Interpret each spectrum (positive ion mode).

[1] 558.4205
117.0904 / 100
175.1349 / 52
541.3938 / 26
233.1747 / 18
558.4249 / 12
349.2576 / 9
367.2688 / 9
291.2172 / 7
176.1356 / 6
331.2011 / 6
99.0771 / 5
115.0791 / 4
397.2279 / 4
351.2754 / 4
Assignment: Composition C27H60NO10+; not identified further. tR 220 s.
Peaks:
558.4249: precursor
541.3938: C27H57O10+ loss of NH3
367.2688: C18H39O7+ loss of C9H21NO3
351.2754: C18H39O6+
291.2172: C15H31O5+
233.1747: C12H25O4+
175.1349: C12H17N+•
117.0904: C6H13O2+

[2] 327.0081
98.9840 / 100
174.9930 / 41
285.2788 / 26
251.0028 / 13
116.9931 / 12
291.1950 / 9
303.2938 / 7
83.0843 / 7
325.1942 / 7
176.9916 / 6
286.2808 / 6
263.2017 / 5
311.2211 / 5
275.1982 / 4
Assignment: Ion C9H19Cl3O4P+, likely [M+H]+ of C9H18Cl3O4P; structure open. Likely class: Organic phosphoric acids and derivatives. tR 227 s.
Structure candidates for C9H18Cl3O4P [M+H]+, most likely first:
Tris(1-chloro-2-propyl)phosphate, CC(CCl)OP(=O)(OC(C)CCl)OC(C)CCl, p=0.21
Tris(2-chloropropyl) phosphate, CC(Cl)COP(=O)(OCC(C)Cl)OCC(C)Cl, p=0.17
Tris(3-chloropropyl) phosphate, O=P(OCCCCl)(OCCCCl)OCCCCl, p=0.03
something else, p=0.59

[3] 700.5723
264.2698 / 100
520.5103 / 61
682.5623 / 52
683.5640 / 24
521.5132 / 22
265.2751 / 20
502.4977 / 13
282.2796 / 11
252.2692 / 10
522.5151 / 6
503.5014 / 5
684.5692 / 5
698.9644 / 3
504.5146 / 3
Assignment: HexCer 18:1;O2/16:0, C40H77NO8, [M+H]+; hexosylceramide by its class-specific fragments. tR 523 s.
Peaks:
682.5623: C40H76NO7+ loss of H2O
520.5103: C34H66NO2+ loss of C6H12O6
502.4977: C34H64NO+ loss of C6H14O7
282.2796: C18H36NO+
264.2698: C18H34N+
252.2692: C17H34N+

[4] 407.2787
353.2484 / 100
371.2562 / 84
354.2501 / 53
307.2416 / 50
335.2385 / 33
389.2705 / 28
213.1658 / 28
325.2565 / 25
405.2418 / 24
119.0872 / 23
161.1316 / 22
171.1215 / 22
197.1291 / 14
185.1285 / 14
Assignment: Composition C24H39O5+; not identified further. Likely class: Steroids and steroid derivatives. tR 184 s.
Peaks:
389.2705: C24H37O4+ loss of H2O
371.2562: C24H35O3+ loss of 2 H2O
353.2484: C24H33O2+ loss of 3 H2O
335.2385: C24H31O+ loss of H8O4
307.2416: C23H31+ loss of CH8O5
161.1316: C12H17+

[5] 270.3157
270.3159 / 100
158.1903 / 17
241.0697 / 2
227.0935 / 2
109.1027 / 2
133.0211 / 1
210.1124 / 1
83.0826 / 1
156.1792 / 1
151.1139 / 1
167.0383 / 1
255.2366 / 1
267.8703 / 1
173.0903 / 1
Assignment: Composition C18H40N+; not identified further. Likely class: Organonitrogen compounds. tR 257 s.
Peaks:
270.3159: precursor
158.1903: C10H24N+ loss of C8H16

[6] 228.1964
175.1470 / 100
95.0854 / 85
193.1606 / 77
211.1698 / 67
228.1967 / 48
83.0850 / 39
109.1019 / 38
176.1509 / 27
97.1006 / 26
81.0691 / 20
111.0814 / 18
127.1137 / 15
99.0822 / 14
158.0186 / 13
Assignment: Composition C13H26NO2+; not identified further. tR 206 s.
Peaks:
228.1967: precursor
211.1698: C13H23O2+ loss of NH3
175.1470: C13H19+ loss of 2 H2O + NH3
111.0814: C7H11O+ loss of C6H15NO
109.1019: C8H13+ loss of C5H13NO2
97.1006: C7H13+ loss of C6H13NO2
95.0854: C7H11+ loss of C6H15NO2
83.0850: C6H11+ loss of C7H15NO2
81.0691: C6H9+ loss of C7H17NO2

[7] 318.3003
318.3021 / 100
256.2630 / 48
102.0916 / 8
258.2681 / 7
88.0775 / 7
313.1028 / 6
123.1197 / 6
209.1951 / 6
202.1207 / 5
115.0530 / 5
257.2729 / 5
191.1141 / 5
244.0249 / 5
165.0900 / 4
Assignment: Composition C18H40NO3+; not identified further. Likely class: Organonitrogen compounds. tR 215 s.
Peaks:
318.3021: precursor
256.2630: C16H34NO+ loss of C2H6O2
102.0916: C5H12NO+

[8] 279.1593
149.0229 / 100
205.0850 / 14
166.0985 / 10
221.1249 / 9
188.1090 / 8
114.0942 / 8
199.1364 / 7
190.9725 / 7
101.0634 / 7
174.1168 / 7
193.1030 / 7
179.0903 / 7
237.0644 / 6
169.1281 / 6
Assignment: Ion C16H23O4+, likely [M+H]+ of C16H22O4; structure open. Likely class: Benzene and substituted derivatives. tR 38 s.
Structure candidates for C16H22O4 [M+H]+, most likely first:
Dibutyl phthalate, CCCCOC(=O)c1ccccc1C(=O)OCCCC, p=0.19
Butyl isobutyl phthalate, CCCCOC(=O)c1ccccc1C(=O)OCC(C)C, p=0.10
something else, p=0.71
Peaks:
205.0850: C12H13O3+ loss of C4H10O
166.0985: C10H14O2+•
149.0229: C8H5O3+ loss of C8H18O

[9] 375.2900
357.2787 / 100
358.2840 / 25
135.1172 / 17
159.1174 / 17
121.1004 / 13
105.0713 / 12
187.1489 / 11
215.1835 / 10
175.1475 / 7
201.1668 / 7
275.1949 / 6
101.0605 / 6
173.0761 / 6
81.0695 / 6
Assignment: Composition C24H39O3+; not identified further. Likely class: Steroids and steroid derivatives. tR 256 s.
Peaks:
357.2787: C24H37O2+ loss of H2O
187.1489: C14H19+ loss of C10H20O3
175.1475: C13H19+
159.1174: C12H15+
135.1172: C10H15+
121.1004: C9H13+
101.0605: C5H9O2+
81.0695: C6H9+

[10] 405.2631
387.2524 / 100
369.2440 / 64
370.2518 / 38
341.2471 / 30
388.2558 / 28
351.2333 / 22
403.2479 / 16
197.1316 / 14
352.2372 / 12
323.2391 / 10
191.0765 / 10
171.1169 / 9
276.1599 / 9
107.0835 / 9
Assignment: Composition C24H37O5+; not identified further. Likely class: Steroids and steroid derivatives. tR 189 s.
Structure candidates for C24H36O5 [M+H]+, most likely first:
2beta,3beta-Dihydroxy-6-oxo-5alpha-chol-7-en-24-oic acid, CC(CCC(=O)O)C1CCC2C3=CC(=O)C4CC(O)C(O)CC4(C)C3CCC21C, p=0.07
3alpha-Hydroxy-1,7-dioxo-5beta-cholan-24-oic Acid, CC(CCC(=O)O)C1CCC2C3C(=O)CC4CC(O)CC(=O)C4(C)C3CCC12C, p=0.04
3alpha,11-Dihydroxy-12-oxo-5beta-chol-9(11)-en-24-oic Acid, CC(CCC(=O)O)C1CCC2C3CCC4CC(O)CCC4(C)C3=C(O)C(=O)C12C, p=0.03
something else, p=0.86
Peaks:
387.2524: C24H35O4+ loss of H2O
370.2518: C24H34O3+•
369.2440: C24H33O3+ loss of 2 H2O
351.2333: C24H31O2+ loss of 3 H2O
341.2471: C23H33O2+ loss of CH2O2 + H2O
197.1316: C15H17+
171.1169: C13H15+

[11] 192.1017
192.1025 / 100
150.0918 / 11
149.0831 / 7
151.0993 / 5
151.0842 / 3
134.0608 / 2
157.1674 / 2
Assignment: Composition C11H14NO2+; not identified further. tR 144 s.
Peaks:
192.1025: precursor
151.0993: C9H13NO+•
150.0918: C9H12NO+ loss of C2H2O
149.0831: C9H11NO+•
134.0608: C8H8NO+ loss of C3H6O

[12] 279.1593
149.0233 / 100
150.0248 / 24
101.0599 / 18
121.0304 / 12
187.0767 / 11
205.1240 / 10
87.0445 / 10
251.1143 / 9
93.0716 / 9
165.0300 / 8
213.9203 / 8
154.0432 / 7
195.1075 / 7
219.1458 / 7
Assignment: Ion C16H23O4+, likely [M+H]+ of C16H22O4; structure open. Likely class: Benzene and substituted derivatives. tR 70 s.
Structure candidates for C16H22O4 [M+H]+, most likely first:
Dibutyl phthalate, CCCCOC(=O)c1ccccc1C(=O)OCCCC, p=0.32
something else, p=0.68
Peaks:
149.0233: C8H5O3+ loss of C8H18O
101.0599: C5H9O2+ loss of C11H14O2
87.0445: C4H7O2+ loss of C12H16O2

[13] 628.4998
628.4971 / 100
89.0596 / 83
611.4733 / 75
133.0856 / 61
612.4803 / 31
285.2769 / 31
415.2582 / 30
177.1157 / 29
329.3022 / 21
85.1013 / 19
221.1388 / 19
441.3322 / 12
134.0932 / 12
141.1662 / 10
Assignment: Composition C32H70NO10+; not identified further. Likely class: Organooxygen compounds. tR 391 s.
Peaks:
628.4971: precursor
611.4733: C32H67O10+ loss of NH3
285.2769: C18H37O2+
221.1388: C10H21O5+
177.1157: C11H15NO+•
133.0856: C6H13O3+
89.0596: C4H9O2+
85.1013: C6H13+

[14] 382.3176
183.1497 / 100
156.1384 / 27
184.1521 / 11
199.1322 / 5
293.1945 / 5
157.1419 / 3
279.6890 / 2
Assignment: Composition C20H40N5O2+; not identified further. Another ion of the same compound would help confirm this. tR 171 s.
Peaks:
183.1497: C10H19N2O+ loss of C10H21N3O
156.1384: C9H18NO+

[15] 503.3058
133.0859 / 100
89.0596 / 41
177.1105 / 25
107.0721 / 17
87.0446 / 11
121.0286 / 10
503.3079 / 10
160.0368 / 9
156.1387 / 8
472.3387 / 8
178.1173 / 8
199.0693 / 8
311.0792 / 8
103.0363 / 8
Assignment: Composition C22H47O12+; not identified further. Likely class: Organooxygen compounds. May be an in-source fragment. tR 158 s.
Peaks:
503.3079: precursor
133.0859: C6H13O3+
121.0286: C7H5O2+
89.0596: C4H9O2+
87.0446: C4H7O2+

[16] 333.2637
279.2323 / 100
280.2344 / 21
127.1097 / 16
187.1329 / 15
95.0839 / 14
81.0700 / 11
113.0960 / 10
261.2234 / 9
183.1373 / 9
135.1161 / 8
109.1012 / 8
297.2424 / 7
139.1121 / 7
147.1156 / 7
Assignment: Ion C18H37O5+, likely [M+H]+ of C18H36O5; structure open. Likely class: Fatty Acyls. tR 222 s.
Structure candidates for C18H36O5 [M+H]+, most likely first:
10,11,12-trihydroxyoctadecanoic acid, CCCCCCC(O)C(O)C(O)CCCCCCCCC(=O)O, p=0.09
9,11,12-trihydroxyoctadecanoic acid, CCCCCCC(O)C(O)CC(O)CCCCCCCC(=O)O, p=0.04
9,10,12-trihydroxyoctadecanoic acid, CCCCCCC(O)CC(O)C(O)CCCCCCCC(=O)O, p=0.04
Isophloionolic acid, O=C(O)CCCCCCCC(O)C(O)CCCCCCCCO, p=0.03
something else, p=0.80
Peaks:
297.2424: C18H33O3+ loss of 2 H2O
279.2323: C18H31O2+ loss of 3 H2O
187.1329: C10H19O3+ loss of C8H18O2
183.1373: C11H19O2+ loss of C7H18O3
139.1121: C9H15O+ loss of C9H22O4
135.1161: C10H15+ loss of C8H22O5
113.0960: C7H13O+
109.1012: C8H13+
81.0700: C6H9+

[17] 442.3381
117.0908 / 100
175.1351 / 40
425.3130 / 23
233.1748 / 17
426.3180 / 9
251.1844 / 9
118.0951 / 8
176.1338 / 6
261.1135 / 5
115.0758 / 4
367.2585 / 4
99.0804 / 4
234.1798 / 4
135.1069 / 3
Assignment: Composition C21H48NO8+; not identified further. Likely class: Organooxygen compounds. tR 190 s.
Peaks:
425.3130: C21H45O8+ loss of NH3
251.1844: C12H27O5+ loss of C9H21NO3
233.1748: C12H25O4+
175.1351: C12H17N+•
117.0908: C6H13O2+
115.0758: C6H11O2+

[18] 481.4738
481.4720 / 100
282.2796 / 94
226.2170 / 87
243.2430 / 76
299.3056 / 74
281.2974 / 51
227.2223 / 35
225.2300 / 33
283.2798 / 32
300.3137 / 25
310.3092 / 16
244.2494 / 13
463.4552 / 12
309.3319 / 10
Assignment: Ion C30H61N2O2+, likely [M+H]+ of C30H60N2O2; structure open. tR 524 s.
Structure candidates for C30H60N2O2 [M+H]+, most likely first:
CCCCCCCCCCCCCCCC(=O)NCCNC(=O)CCCCCCCCCCC (in silico), p=0.18
something else, p=0.82
Peaks:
481.4720: precursor
310.3092: C20H40NO+ loss of C10H21NO
299.3056: C18H39N2O+ loss of C12H22O
282.2796: C18H36NO+ loss of C12H25NO
243.2430: C14H31N2O+
226.2170: C14H28NO+

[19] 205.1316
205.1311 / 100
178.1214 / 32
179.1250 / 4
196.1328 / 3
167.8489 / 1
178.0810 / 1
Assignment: Composition C10H18N2NaO+; not identified further. tR 173 s.
Peaks:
205.1311: precursor
178.1214: C9H17NNaO+ loss of HCN

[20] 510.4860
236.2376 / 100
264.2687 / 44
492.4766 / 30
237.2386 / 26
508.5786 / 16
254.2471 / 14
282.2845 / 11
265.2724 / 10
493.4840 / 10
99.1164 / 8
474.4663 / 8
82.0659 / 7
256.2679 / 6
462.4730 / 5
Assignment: Ion C32H64NO3+, likely [M+H]+ of C32H63NO3; structure open. Likely class: Sphingolipids. tR 539 s.
Peaks:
492.4766: C32H62NO2+ loss of H2O
474.4663: C32H60NO+ loss of 2 H2O
264.2687: C18H34N+
254.2471: C16H32NO+
236.2376: C16H30N+
99.1164: C7H15+
82.0659: C5H8N+

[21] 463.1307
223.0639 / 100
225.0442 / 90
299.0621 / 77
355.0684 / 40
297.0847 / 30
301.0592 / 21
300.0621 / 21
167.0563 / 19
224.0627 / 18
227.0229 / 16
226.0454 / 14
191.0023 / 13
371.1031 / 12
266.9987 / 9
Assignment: Composition C23H22F3N2O3S+; not identified further. tR 367 s.
Peaks:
355.0684: C19H10F3N2O2+ loss of C4H12OS

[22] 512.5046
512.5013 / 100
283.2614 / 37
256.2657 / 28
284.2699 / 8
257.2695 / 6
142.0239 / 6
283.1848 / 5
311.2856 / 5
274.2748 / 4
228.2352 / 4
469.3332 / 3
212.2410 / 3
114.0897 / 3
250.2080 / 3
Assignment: Composition C32H66NO3+; not identified further. tR 446 s.
Peaks:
512.5013: precursor
283.2614: C18H35O2+
274.2748: C16H36NO2+

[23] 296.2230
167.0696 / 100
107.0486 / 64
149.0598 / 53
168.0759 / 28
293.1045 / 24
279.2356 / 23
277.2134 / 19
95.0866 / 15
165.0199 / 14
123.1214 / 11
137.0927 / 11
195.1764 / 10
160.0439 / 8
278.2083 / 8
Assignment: Composition C17H30NO3+; not identified further. tR 265 s.
Peaks:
167.0696: C9H11O3+ loss of C8H19N
149.0598: C9H9O2+ loss of C8H21NO
107.0486: C7H7O+ loss of C10H23NO2
95.0866: C7H11+

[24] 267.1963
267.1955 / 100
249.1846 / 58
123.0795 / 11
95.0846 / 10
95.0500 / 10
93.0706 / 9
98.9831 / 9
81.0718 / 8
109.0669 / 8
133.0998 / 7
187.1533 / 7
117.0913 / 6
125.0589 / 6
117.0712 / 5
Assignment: Composition C16H27O3+; not identified further. tR 224 s.
Peaks:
267.1955: precursor
249.1846: C16H25O2+ loss of H2O
125.0589: C7H9O2+ loss of C9H18O
123.0795: C8H11O+ loss of C8H16O2
117.0913: C6H13O2+ loss of C10H14O
95.0846: C7H11+ loss of C9H16O3
95.0500: C6H7O+ loss of C10H20O2
93.0706: C7H9+ loss of C9H18O3

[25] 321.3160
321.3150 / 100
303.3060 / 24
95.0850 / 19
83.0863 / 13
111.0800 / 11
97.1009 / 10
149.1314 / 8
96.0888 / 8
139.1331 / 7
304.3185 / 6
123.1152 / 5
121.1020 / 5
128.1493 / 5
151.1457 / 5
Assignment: Composition C22H41O+; not identified further. tR 472 s.
Peaks:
321.3150: precursor
303.3060: C22H39+ loss of H2O
149.1314: C11H17+ loss of C11H24O
121.1020: C9H13+
111.0800: C7H11O+
97.1009: C7H13+
95.0850: C7H11+
83.0863: C6H11+

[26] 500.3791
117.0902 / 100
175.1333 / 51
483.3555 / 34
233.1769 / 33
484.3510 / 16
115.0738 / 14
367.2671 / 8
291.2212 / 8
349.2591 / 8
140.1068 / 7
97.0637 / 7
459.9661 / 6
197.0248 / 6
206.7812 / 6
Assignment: Composition C24H54NO9+; not identified further. Likely class: Organooxygen compounds. tR 206 s.
Peaks:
484.3510: C23H50NO9+ loss of CH4
483.3555: C24H51O9+ loss of NH3
367.2671: C18H39O7+ loss of C6H15NO2
233.1769: C15H23NO+•
175.1333: C9H19O3+
117.0902: C6H13O2+
97.0637: C6H9O+

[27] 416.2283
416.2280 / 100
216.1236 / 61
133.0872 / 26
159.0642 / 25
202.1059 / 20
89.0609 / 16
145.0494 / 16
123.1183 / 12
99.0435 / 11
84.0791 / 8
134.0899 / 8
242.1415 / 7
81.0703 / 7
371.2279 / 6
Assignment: Ion C20H34NO8+, likely [M+H]+ of C20H33NO8; structure open. tR 151 s.
Peaks:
416.2280: precursor
371.2279: C19H33NO6+•
216.1236: C10H18NO4+
159.0642: C7H11O4+
145.0494: C6H9O4+
99.0435: C5H7O2+
81.0703: C6H9+

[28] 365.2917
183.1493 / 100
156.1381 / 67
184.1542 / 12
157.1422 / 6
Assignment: Composition C20H37N4O2+; not identified further. tR 173 s.
Peaks:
183.1493: C10H19N2O+ loss of C10H18N2O
156.1381: C9H18NO+

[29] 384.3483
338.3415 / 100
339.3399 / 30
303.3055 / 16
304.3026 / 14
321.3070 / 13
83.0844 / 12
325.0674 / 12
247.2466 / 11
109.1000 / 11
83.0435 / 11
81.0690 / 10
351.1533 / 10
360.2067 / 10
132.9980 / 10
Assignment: Composition C23H46NO3+; not identified further. tR 425 s.
Peaks:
338.3415: C22H44NO+ loss of CH2O2
303.3055: C22H39+ loss of CH7NO3
81.0690: C6H9+

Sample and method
Instrument: maXis
Study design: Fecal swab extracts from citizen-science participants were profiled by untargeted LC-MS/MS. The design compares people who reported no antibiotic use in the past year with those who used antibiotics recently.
Method: RP C18 LC-MS/MS positive, maXis qTOF
Run type: blank
Data set: AMG 500 antibiotics 09222016
